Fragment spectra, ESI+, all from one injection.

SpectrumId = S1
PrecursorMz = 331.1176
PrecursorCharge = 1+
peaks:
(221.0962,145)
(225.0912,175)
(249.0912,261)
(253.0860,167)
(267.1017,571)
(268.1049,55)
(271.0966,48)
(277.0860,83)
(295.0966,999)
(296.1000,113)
Likely formula C18H18O6 ([M+H]+, ion C18H19O6+). (p = 0.91). tR 3.4 min.
Fragment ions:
- 295.0966 C18H15O4+ (2 H2O lost)
- 277.0860 C18H13O3+ (3 H2O lost)
- 271.0966 C16H15O4+ (C2H4O2 lost)
- 267.1017 C17H15O3+ (CH2O2 + H2O lost)
- 253.0860 C16H13O3+ (C2H6O3 lost)
- 249.0912 C17H13O2+ (CH6O4 lost)
- 225.0912 C15H13O2+
- 221.0962 C16H13O+
Ranked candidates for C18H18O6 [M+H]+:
- O=C(O)CCc1ccc(O)c(-c2cc(CCC(=O)O)ccc2O)c1 0.26
- O=C(O)CCc1ccc(Oc2cc(CCC(=O)O)ccc2O)cc1 0.08
- none of these 0.66

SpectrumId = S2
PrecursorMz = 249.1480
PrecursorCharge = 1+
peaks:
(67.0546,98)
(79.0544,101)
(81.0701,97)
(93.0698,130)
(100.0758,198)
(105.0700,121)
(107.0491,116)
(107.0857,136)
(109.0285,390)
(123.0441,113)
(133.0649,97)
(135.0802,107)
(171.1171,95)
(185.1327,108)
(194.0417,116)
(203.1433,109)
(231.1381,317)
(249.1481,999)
Likely formula C15H20O3 ([M+H]+, ion C15H21O3+). (p = 1.00). tR 3.4 min.
Fragment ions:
- 249.1481 C15H21O3+ precursor
- 231.1381 C15H19O2+ (H2O lost)
- 203.1433 C14H19O+ (CH2O2 lost)
- 185.1327 C14H17+ (CH2O2 + H2O lost)
- 171.1171 C13H15+ (C2H6O3 lost)
- 135.0802 C9H11O+
- 133.0649 C9H9O+
- 123.0441 C7H7O2+
- 109.0285 C6H5O2+
- 107.0857 C8H11+
- 107.0491 C7H7O+
- 105.0700 C8H9+
- 93.0698 C7H9+
- 81.0701 C6H9+
- 79.0544 C6H7+
- 67.0546 C5H7+
Ranked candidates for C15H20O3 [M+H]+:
- Atractylenolide III, C=C1CCCC2(C)CC3(O)OC(=O)C(C)=C3CC12 0.14
- none of these 0.86

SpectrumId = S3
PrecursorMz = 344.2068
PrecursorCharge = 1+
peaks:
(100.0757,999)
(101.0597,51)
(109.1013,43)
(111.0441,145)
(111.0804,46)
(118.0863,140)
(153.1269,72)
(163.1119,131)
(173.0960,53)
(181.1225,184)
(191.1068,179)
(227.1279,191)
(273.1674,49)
Likely formula C17H29NO6 ([M+H]+, ion C17H30NO6+). (p = 0.71). tR 3.5 min.
Fragment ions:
- 227.1279 C12H19O4+
- 181.1225 C11H17O2+
- 173.0960 C12H13O+
- 163.1119 C11H15O+
- 153.1269 C10H17O+
- 118.0863 C5H12NO2+
- 111.0804 C7H11O+
- 111.0441 C6H7O2+
- 109.1013 C8H13+
- 101.0597 C5H9O2+
- 100.0757 C5H10NO+

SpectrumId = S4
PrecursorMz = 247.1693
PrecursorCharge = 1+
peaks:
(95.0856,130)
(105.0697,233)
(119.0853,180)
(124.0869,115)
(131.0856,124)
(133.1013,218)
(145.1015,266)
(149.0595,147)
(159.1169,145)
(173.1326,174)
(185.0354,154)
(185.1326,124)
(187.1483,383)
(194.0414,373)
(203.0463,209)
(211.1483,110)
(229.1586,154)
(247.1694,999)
The ion is C16H23O2+. (p = 0.99). tR 3.4 min.
Fragment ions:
- 247.1694 C16H23O2+ precursor
- 229.1586 C16H21O+ (H2O lost)
- 211.1483 C16H19+ (2 H2O lost)
- 187.1483 C14H19+ (C2H4O2 lost)
- 185.1326 C14H17+ (C2H6O2 lost)
- 173.1326 C13H17+ (C3H6O2 lost)
- 159.1169 C12H15+ (C4H8O2 lost)
- 149.0595 C9H9O2+ (C7H14 lost)
- 145.1015 C11H13+
- 133.1013 C10H13+
- 131.0856 C10H11+
- 119.0853 C9H11+
- 105.0697 C8H9+
- 95.0856 C7H11+

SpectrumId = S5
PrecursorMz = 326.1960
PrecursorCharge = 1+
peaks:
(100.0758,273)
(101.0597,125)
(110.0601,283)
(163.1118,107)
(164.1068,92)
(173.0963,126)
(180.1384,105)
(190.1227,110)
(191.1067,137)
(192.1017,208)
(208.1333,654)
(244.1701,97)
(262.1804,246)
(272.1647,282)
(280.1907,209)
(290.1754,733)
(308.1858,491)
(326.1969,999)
The ion is C17H28NO5+. (p = 0.99). tR 3.4 min.
Fragment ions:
- 326.1969 C17H28NO5+ precursor
- 308.1858 C17H26NO4+ (H2O lost)
- 290.1754 C17H24NO3+ (2 H2O lost)
- 280.1907 C16H26NO3+ (CH2O2 lost)
- 272.1647 C17H22NO2+ (3 H2O lost)
- 262.1804 C16H24NO2+ (CH2O2 + H2O lost)
- 244.1701 C16H22NO+ (CH6O4 lost)
- 208.1333 C12H18NO2+
- 192.1017 C11H14NO2+
- 191.1067 C12H15O2+
- 190.1227 C12H16NO+
- 180.1384 C11H18NO+
- 173.0963 C12H13O+
- 164.1068 C10H14NO+
- 163.1118 C11H15O+
- 110.0601 C6H8NO+
- 101.0597 C5H9O2+
- 100.0758 C5H10NO+

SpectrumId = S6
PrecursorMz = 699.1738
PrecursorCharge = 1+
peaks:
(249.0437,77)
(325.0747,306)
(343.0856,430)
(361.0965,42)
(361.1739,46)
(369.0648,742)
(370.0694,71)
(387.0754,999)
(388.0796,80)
No confident match or formula. tR 3.4 min.

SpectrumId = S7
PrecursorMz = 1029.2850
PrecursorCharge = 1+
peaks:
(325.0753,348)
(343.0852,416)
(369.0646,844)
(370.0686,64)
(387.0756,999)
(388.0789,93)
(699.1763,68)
Not annotated. tR 3.4 min.

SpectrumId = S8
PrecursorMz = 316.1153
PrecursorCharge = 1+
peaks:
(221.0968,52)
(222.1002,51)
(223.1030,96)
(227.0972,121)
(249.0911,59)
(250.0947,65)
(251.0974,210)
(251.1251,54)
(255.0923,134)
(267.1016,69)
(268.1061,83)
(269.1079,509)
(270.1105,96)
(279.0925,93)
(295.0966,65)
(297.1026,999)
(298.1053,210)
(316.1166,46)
No confident match or formula. tR 3.4 min.

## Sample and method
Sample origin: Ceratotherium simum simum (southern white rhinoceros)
Acquired on: Q Exactive
Latitude and longitude as deposited: 32.88 N, 117.23 W
Health: healthy
Method: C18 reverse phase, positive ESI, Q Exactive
Setting: zoo
Material: feces
Sex: female
Extract: methanol-water (1:1)
Dataset: SD Zoo - Rhino fecal samples 2019
Repository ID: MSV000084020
